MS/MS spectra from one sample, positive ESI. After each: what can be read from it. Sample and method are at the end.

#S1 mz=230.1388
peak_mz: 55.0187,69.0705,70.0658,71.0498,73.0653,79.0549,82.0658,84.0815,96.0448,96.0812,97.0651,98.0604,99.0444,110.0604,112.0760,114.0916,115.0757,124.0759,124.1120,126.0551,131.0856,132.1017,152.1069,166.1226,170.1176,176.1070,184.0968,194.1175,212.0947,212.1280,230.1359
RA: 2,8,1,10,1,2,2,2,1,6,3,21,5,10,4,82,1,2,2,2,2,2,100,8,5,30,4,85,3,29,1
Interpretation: Ion C11H20NO4+, likely [M+H]+ of C11H19NO4; structure open. Confidence 0.99. Observed at 158 s.
Fragment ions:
69.0705 C5H9+ (loss of C6H11NO4)
71.0498 C4H7O+ (loss of C7H13NO3)
96.0812 C6H10N+ (loss of C5H10O4)
98.0604 C5H8NO+ (loss of C6H12O3)
99.0444 C5H7O2+ (loss of C6H13NO2)
110.0604 C6H8NO+ (loss of C5H12O3)
114.0916 C6H12NO+ (loss of C5H8O3)
152.1069 C9H14NO+ (loss of C2H6O3)
166.1226 C10H16NO+ (loss of CH2O2 + H2O)
170.1176 C9H16NO2+ (loss of C2H4O2)
176.1070 C11H14NO+ (loss of 3 H2O)
194.1175 C11H16NO2+ (loss of 2 H2O)
212.1280 C11H18NO3+ (loss of H2O)

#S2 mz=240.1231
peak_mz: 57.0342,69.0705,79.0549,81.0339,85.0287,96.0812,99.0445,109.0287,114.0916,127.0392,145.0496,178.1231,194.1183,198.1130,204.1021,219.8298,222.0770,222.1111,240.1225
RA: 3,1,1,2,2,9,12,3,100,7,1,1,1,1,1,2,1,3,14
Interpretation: Ion C12H18NO4+, likely [M+H]+ of C12H17NO4; structure open. Confidence 0.80. Observed at 158 s.
Fragment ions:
96.0812 C6H10N+ (loss of C6H8O4)
99.0445 C5H7O2+ (loss of C7H11NO2)
114.0916 C6H12NO+ (loss of C6H6O3)
127.0392 C6H7O3+ (loss of C6H11NO)
240.1225 C12H18NO4+ precursor

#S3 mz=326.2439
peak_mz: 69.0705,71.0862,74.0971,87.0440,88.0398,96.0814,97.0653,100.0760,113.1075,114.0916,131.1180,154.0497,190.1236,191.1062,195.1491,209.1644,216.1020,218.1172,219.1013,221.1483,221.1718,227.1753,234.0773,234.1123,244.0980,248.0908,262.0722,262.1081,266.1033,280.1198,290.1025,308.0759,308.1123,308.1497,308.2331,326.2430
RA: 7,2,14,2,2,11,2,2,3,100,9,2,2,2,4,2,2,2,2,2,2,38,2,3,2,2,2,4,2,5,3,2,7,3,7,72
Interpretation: The ion is C17H32N3O3+. This ion alone may not settle the call. Confidence 0.97. Observed at 160 s.
Fragment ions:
69.0705 C5H9+
74.0971 C4H12N+
96.0814 C6H10N+
114.0916 C6H12NO+
131.1180 C6H15N2O+ (loss of C11H17NO2)
195.1491 C11H19N2O+ (loss of C6H13NO2)
227.1753 C12H23N2O2+ (loss of C5H9NO)
326.2430 C17H32N3O3+ precursor

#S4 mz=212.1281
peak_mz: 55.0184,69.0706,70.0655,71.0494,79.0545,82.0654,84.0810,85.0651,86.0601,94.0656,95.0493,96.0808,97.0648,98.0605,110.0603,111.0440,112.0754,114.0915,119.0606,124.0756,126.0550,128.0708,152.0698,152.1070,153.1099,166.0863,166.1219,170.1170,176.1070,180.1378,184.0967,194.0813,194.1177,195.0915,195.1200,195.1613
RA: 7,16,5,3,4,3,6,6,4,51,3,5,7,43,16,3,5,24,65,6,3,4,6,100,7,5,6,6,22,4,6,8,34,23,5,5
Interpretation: The ion is C11H18NO3+. Confidence 1.00. Observed at 161 s.
Fragment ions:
55.0184 C3H3O+ (loss of C8H15NO2)
69.0706 C5H9+ (loss of C6H9NO3)
70.0655 C4H8N+ (loss of C7H10O3)
84.0810 C5H10N+ (loss of C6H8O3)
85.0651 C5H9O+ (loss of C6H9NO2)
94.0656 C6H8N+ (loss of C5H10O3)
96.0808 C6H10N+ (loss of C5H8O3)
97.0648 C6H9O+ (loss of C5H9NO2)
98.0605 C5H8NO+ (loss of C6H10O2)
110.0603 C6H8NO+ (loss of C5H10O2)
112.0754 C6H10NO+ (loss of C5H8O2)
114.0915 C6H12NO+ (loss of C5H6O2)
124.0756 C7H10NO+ (loss of C4H8O2)
128.0708 C6H10NO2+ (loss of C5H8O)
152.1070 C9H14NO+ (loss of C2H4O2)
166.0863 C9H12NO2+ (loss of C2H6O)
176.1070 C11H14NO+ (loss of 2 H2O)
184.0967 C9H14NO3+ (loss of C2H4)
194.1177 C11H16NO2+ (loss of H2O)

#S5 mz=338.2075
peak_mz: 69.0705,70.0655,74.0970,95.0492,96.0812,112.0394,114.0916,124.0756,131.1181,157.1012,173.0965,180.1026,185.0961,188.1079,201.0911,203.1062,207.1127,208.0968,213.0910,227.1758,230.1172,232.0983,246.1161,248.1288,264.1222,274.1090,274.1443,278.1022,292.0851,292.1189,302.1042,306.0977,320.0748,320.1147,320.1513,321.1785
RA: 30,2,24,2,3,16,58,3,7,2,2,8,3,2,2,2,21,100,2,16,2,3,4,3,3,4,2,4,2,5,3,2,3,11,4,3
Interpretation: Ion C17H28N3O4+, likely [M+H]+ of C17H27N3O4; structure open. Confidence 0.96. Observed at 163 s.
Fragment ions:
69.0705 C5H9+
74.0970 C4H12N+
112.0394 C5H6NO2+
114.0916 C6H12NO+
131.1181 C6H15N2O+
180.1026 C10H14NO2+ (loss of C7H14N2O2)
207.1127 C11H15N2O2+ (loss of C6H13NO2)
208.0968 C11H14NO3+ (loss of C6H14N2O)
227.1758 C12H23N2O2+ (loss of C5H5NO2)

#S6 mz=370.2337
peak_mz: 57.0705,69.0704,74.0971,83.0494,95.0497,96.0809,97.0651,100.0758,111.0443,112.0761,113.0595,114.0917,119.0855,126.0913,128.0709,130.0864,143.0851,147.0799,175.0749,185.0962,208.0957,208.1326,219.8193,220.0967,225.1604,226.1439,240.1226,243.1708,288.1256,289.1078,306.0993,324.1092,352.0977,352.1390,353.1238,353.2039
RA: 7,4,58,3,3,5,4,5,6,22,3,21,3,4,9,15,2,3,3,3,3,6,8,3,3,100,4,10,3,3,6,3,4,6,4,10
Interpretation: The ion is C18H32N3O5+. Confidence 0.97. Observed at 164 s.
Fragment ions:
57.0705 C4H9+
69.0704 C5H9+
74.0971 C4H12N+
96.0809 C6H10N+
97.0651 C6H9O+
100.0758 C5H10NO+
111.0443 C6H7O2+
112.0761 C6H10NO+
114.0917 C6H12NO+
126.0913 C7H12NO+
128.0709 C6H10NO2+
130.0864 C6H12NO2+
226.1439 C12H20NO3+ (loss of C6H12N2O2)
243.1708 C12H23N2O3+ (loss of C6H9NO2)

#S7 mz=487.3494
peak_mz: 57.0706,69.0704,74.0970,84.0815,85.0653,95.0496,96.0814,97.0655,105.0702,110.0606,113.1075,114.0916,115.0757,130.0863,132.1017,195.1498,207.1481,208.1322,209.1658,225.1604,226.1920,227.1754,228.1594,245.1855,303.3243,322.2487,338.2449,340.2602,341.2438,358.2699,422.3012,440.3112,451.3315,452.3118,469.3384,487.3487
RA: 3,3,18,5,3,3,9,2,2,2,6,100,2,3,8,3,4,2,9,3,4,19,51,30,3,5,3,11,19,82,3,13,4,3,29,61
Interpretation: Ion C24H47N4O6+, likely [M+H]+ of C24H46N4O6; structure open. Confidence 0.90. Observed at 165 s.
Fragment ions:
74.0970 C4H12N+
84.0815 C5H10N+
96.0814 C6H10N+
113.1075 C6H13N2+
114.0916 C6H12NO+
132.1017 C6H14NO2+
209.1658 C12H21N2O+
227.1754 C12H23N2O2+
228.1594 C12H22NO3+
340.2602 C18H34N3O3+ (loss of C6H13NO3)
341.2438 C18H33N2O4+ (loss of C6H14N2O2)
487.3487 C24H47N4O6+ precursor

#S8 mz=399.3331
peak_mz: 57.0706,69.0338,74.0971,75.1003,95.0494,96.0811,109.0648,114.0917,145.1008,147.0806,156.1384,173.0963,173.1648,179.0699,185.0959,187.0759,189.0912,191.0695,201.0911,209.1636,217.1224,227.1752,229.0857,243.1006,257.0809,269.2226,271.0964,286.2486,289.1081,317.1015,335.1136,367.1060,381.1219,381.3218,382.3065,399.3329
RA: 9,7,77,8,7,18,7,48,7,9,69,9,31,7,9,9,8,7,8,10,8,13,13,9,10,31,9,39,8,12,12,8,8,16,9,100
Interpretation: Ion C21H43N4O3+, likely [M+H]+ of C21H42N4O3; structure open. Confidence 0.97. Observed at 167 s.
Fragment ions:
57.0706 C4H9+
69.0338 C4H5O+
74.0971 C4H12N+
95.0494 C6H7O+
96.0811 C6H10N+
109.0648 C7H9O+
114.0917 C6H12NO+
145.1008 C11H13+
147.0806 C10H11O+
156.1384 C9H18NO+
173.0963 C12H13O+
173.1648 C9H21N2O+
185.0959 C13H13O+
187.0759 C12H11O2+
189.0912 C12H13O2+
201.0911 C13H13O2+ (loss of C8H30N4O)
217.1224 C14H17O2+ (loss of C7H26N4O)
269.2226 C15H29N2O2+ (loss of C6H14N2O)
399.3329 C21H43N4O3+ precursor

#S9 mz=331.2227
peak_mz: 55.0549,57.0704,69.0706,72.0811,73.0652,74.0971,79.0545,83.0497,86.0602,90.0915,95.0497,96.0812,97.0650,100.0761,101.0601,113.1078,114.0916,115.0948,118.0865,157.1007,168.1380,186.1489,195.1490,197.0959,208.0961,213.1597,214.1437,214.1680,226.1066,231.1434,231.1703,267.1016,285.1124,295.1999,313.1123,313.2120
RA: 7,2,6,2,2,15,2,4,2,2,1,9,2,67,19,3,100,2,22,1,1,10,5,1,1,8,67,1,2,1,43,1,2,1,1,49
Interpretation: Ion C16H31N2O5+, likely [M+H]+ of C16H30N2O5; structure open. Confidence 0.96. Observed at 171 s.
Fragment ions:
55.0549 C4H7+
69.0706 C5H9+
74.0971 C4H12N+
96.0812 C6H10N+
100.0761 C5H10NO+
101.0601 C5H9O2+
114.0916 C6H12NO+
118.0865 C5H12NO2+
186.1489 C10H20NO2+ (loss of C6H11NO3)
195.1490 C11H19N2O+ (loss of C5H12O4)
213.1597 C11H21N2O2+ (loss of C5H10O3)
214.1437 C11H20NO3+ (loss of C5H11NO2)
231.1703 C11H23N2O3+ (loss of C5H8O2)

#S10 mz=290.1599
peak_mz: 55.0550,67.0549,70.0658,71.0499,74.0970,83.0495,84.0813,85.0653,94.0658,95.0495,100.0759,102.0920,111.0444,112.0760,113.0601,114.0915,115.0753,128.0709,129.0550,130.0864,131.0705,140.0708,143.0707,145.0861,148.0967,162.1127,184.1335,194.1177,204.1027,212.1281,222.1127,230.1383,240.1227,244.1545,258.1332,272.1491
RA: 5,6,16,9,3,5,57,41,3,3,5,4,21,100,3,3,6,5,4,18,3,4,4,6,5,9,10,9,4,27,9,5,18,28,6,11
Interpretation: Ion C13H24NO6+, likely [M+H]+ of C13H23NO6; structure open. Confidence 0.96. Observed at 172 s.
Fragment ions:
55.0550 C4H7+
67.0549 C5H7+
70.0658 C4H8N+
71.0499 C4H7O+
83.0495 C5H7O+
84.0813 C5H10N+
85.0653 C5H9O+
100.0759 C5H10NO+ (loss of C8H14O5)
102.0920 C5H12NO+ (loss of C8H12O5)
111.0444 C6H7O2+ (loss of C7H17NO4)
112.0760 C6H10NO+ (loss of C7H14O5)
115.0753 C6H11O2+ (loss of C7H13NO4)
128.0709 C6H10NO2+ (loss of C7H14O4)
129.0550 C6H9O3+ (loss of C7H15NO3)
130.0864 C6H12NO2+ (loss of C7H12O4)
140.0708 C7H10NO2+ (loss of C6H14O4)
145.0861 C7H13O3+ (loss of C6H11NO3)
148.0967 C6H14NO3+ (loss of C7H10O3)
162.1127 C7H16NO3+ (loss of C6H8O3)
184.1335 C10H18NO2+ (loss of C3H6O4)
194.1177 C11H16NO2+ (loss of C2H8O4)
212.1281 C11H18NO3+ (loss of C2H6O3)
222.1127 C12H16NO3+ (loss of CH8O3)
244.1545 C12H22NO4+ (loss of CH2O2)

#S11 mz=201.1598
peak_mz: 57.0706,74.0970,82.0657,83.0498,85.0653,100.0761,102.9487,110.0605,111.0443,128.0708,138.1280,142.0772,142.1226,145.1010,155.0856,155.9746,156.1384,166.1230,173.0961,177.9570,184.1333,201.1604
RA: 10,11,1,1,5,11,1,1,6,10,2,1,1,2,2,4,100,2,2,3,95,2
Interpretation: Ion C10H21N2O2+, likely [M+H]+ of C10H20N2O2; structure open. Class: Fatty Acyls. Confidence 0.99. Observed at 173 s.
Ranked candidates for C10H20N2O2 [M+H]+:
N'-butylhexanediamide, CCCCNC(=O)CCCCC(N)=O (0.27)
none of these (0.73)
Fragment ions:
57.0706 C4H9+ (loss of C6H12N2O2)
74.0970 C4H12N+ (loss of C6H9NO2)
85.0653 C5H9O+ (loss of C5H12N2O)
100.0761 C5H10NO+ (loss of C5H11NO)
128.0708 C6H10NO2+ (loss of C4H11N)
156.1384 C9H18NO+ (loss of CH3NO)
184.1333 C10H18NO2+ (loss of NH3)
201.1604 C10H21N2O2+ precursor

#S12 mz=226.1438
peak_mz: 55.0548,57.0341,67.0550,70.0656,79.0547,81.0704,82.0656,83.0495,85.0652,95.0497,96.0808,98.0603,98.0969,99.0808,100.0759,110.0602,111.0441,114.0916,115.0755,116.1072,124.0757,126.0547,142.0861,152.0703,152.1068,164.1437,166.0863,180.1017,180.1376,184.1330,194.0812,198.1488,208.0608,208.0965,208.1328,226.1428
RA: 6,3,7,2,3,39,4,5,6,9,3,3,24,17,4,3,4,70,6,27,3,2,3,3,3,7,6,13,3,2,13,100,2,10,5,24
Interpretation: The ion is C12H20NO3+. Confidence 1.00. Observed at 174 s.
Fragment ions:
55.0548 C4H7+ (loss of C8H13NO3)
67.0550 C5H7+ (loss of C7H13NO3)
81.0704 C6H9+ (loss of C6H11NO3)
83.0495 C5H7O+ (loss of C7H13NO2)
85.0652 C5H9O+ (loss of C7H11NO2)
95.0497 C6H7O+ (loss of C6H13NO2)
98.0969 C6H12N+ (loss of C6H8O3)
99.0808 C6H11O+ (loss of C6H9NO2)
111.0441 C6H7O2+ (loss of C6H13NO)
114.0916 C6H12NO+ (loss of C6H8O2)
115.0755 C6H11O2+ (loss of C6H9NO)
116.1072 C6H14NO+ (loss of C6H6O2)
164.1437 C11H18N+ (loss of CH2O3)
166.0863 C9H12NO2+ (loss of C3H8O)
180.1017 C10H14NO2+ (loss of C2H6O)
198.1488 C11H20NO2+ (loss of CO)
226.1428 C12H20NO3+ precursor

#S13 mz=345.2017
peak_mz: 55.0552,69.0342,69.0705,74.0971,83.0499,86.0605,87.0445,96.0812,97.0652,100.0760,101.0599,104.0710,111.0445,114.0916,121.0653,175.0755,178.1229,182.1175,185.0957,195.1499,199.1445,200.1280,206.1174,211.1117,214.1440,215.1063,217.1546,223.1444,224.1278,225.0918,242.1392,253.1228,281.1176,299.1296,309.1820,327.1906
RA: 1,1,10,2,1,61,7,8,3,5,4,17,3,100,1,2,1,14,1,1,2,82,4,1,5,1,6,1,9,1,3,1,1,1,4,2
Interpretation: Ion C16H29N2O6+, likely [M+H]+ of C16H28N2O6; structure open. Confidence 1.00. Observed at 176 s.
Ranked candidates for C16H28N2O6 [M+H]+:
O=C(O)CCCCC(=O)NCCCCCC(=O)NCCCC(=O)O (in silico) (0.17)
none of these (0.83)
Fragment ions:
69.0705 C5H9+
86.0605 C4H8NO+
87.0445 C4H7O2+
96.0812 C6H10N+
100.0760 C5H10NO+
104.0710 C4H10NO2+
114.0916 C6H12NO+
182.1175 C10H16NO2+ (loss of C6H13NO4)
200.1280 C10H18NO3+ (loss of C6H11NO3)
214.1440 C11H20NO3+ (loss of C5H9NO3)
217.1546 C10H21N2O3+ (loss of C6H8O3)
309.1820 C16H25N2O4+ (loss of 2 H2O)

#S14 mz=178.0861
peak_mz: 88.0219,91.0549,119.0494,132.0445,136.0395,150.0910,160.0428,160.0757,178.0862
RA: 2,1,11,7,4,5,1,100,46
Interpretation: The ion is C10H12NO2+. Confidence 1.00. Observed at 176 s.
Ranked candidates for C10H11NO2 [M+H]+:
2-oxo-N-(p-tolyl)propanamide, CC(=O)C(=O)Nc1ccc(C)cc1 (0.06)
5-Hydroxytryptophol, OCCc1c[nH]c2ccc(O)cc12 (0.05)
none of these (0.89)
Fragment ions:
119.0494 C8H7O+ (loss of C2H5NO)
132.0445 C8H6NO+ (loss of C2H6O)
150.0910 C9H12NO+ (loss of CO)
160.0757 C10H10NO+ (loss of H2O)
178.0862 C10H12NO2+ precursor

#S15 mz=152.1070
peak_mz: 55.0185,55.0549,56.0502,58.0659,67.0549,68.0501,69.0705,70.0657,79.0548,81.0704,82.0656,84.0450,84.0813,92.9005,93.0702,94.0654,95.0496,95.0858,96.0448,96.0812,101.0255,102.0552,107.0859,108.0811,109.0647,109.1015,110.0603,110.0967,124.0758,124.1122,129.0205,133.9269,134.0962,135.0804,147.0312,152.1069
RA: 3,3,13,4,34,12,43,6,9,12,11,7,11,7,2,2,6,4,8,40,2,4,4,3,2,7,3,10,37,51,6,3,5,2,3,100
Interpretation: The ion is C9H14NO+. Confidence 1.00. Observed at 177 s.
Fragment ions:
55.0185 C3H3O+ (loss of C6H11N)
55.0549 C4H7+ (loss of C5H7NO)
56.0502 C3H6N+ (loss of C6H8O)
58.0659 C3H8N+ (loss of C6H6O)
67.0549 C5H7+ (loss of C4H7NO)
68.0501 C4H6N+ (loss of C5H8O)
69.0705 C5H9+ (loss of C4H5NO)
70.0657 C4H8N+ (loss of C5H6O)
79.0548 C6H7+ (loss of C3H7NO)
81.0704 C6H9+ (loss of C3H5NO)
82.0656 C5H8N+ (loss of C4H6O)
84.0450 C4H6NO+ (loss of C5H8)
84.0813 C5H10N+ (loss of C4H4O)
95.0496 C6H7O+ (loss of C3H7N)
95.0858 C7H11+ (loss of C2H3NO)
96.0448 C5H6NO+ (loss of C4H8)
96.0812 C6H10N+ (loss of C3H4O)
107.0859 C8H11+ (loss of CH3NO)
108.0811 C7H10N+ (loss of C2H4O)
109.1015 C8H13+ (loss of HNCO)
110.0603 C6H8NO+ (loss of C3H6)
110.0967 C7H12N+ (loss of C2H2O)
124.0758 C7H10NO+ (loss of C2H4)
124.1122 C8H14N+ (loss of CO)
134.0962 C9H12N+ (loss of H2O)
152.1069 C9H14NO+ precursor

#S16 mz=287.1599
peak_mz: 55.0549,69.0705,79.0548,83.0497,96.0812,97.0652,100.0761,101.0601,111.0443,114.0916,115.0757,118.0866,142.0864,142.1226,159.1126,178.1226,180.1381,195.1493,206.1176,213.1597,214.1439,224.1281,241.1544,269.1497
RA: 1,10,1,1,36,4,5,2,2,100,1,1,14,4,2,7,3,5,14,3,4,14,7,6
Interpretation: The ion is C13H23N2O5+. Confidence 0.99. Observed at 184 s.
Fragment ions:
69.0705 C5H9+
96.0812 C6H10N+ (loss of C7H13NO5)
97.0652 C6H9O+ (loss of C7H14N2O4)
100.0761 C5H10NO+ (loss of C8H13NO4)
114.0916 C6H12NO+ (loss of C7H11NO4)
142.0864 C7H12NO2+ (loss of C6H11NO3)
142.1226 C8H16NO+ (loss of C5H7NO4)
178.1226 C11H16NO+ (loss of C2H7NO4)
195.1493 C11H19N2O+ (loss of C2H4O4)
206.1176 C12H16NO2+ (loss of CH7NO3)
214.1439 C11H20NO3+ (loss of C2H3NO2)
224.1281 C12H18NO3+ (loss of CH5NO2)
269.1497 C13H21N2O4+ (loss of H2O)

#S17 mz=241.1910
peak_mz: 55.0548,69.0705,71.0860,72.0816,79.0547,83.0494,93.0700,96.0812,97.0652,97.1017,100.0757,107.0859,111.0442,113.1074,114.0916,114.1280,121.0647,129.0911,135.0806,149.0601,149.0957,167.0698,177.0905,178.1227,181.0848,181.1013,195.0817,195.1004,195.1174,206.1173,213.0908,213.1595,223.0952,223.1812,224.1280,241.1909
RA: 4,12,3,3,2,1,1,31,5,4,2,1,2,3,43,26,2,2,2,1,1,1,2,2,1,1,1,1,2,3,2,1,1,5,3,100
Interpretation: Best ion formula, uncertain: C13H25N2O2+. Confidence 0.66. Observed at 188 s.
Fragment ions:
55.0548 C4H7+ (loss of C9H18N2O2)
69.0705 C5H9+ (loss of C8H16N2O2)
71.0860 C5H11+ (loss of C8H14N2O2)
72.0816 C4H10N+ (loss of C9H15NO2)
96.0812 C6H10N+ (loss of C7H15NO2)
97.0652 C6H9O+ (loss of C7H16N2O)
97.1017 C7H13+ (loss of C6H12N2O2)
100.0757 C5H10NO+ (loss of C8H15NO)
111.0442 C6H7O2+ (loss of C7H18N2)
113.1074 C6H13N2+ (loss of C7H12O2)
114.0916 C6H12NO+ (loss of C7H13NO)
114.1280 C7H16N+ (loss of C6H9NO2)
178.1227 C11H16NO+ (loss of C2H9NO)
223.1812 C13H23N2O+ (loss of H2O)
241.1909 C13H25N2O2+ precursor

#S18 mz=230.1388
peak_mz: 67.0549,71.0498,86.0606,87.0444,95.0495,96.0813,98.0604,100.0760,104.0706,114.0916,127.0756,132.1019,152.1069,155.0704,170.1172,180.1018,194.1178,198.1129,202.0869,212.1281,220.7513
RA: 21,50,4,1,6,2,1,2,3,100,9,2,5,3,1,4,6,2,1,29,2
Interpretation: Ion C11H20NO4+, likely [M+H]+ of C11H19NO4; structure open. Confidence 0.88. Observed at 188 s.
Ranked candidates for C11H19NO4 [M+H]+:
CC(=O)CCC(=O)NCCCCCC(=O)O (in silico) (0.12)
none of these (0.88)
Fragment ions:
67.0549 C5H7+ (loss of C6H13NO4)
71.0498 C4H7O+ (loss of C7H13NO3)
95.0495 C6H7O+ (loss of C5H13NO3)
114.0916 C6H12NO+ (loss of C5H8O3)
127.0756 C7H11O2+ (loss of C4H9NO2)
152.1069 C9H14NO+ (loss of C2H6O3)
180.1018 C10H14NO2+ (loss of CH6O2)
194.1178 C11H16NO2+ (loss of 2 H2O)
212.1281 C11H18NO3+ (loss of H2O)

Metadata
Source given for the study: environmental samples
Acquired on: Q Exactive
Sample: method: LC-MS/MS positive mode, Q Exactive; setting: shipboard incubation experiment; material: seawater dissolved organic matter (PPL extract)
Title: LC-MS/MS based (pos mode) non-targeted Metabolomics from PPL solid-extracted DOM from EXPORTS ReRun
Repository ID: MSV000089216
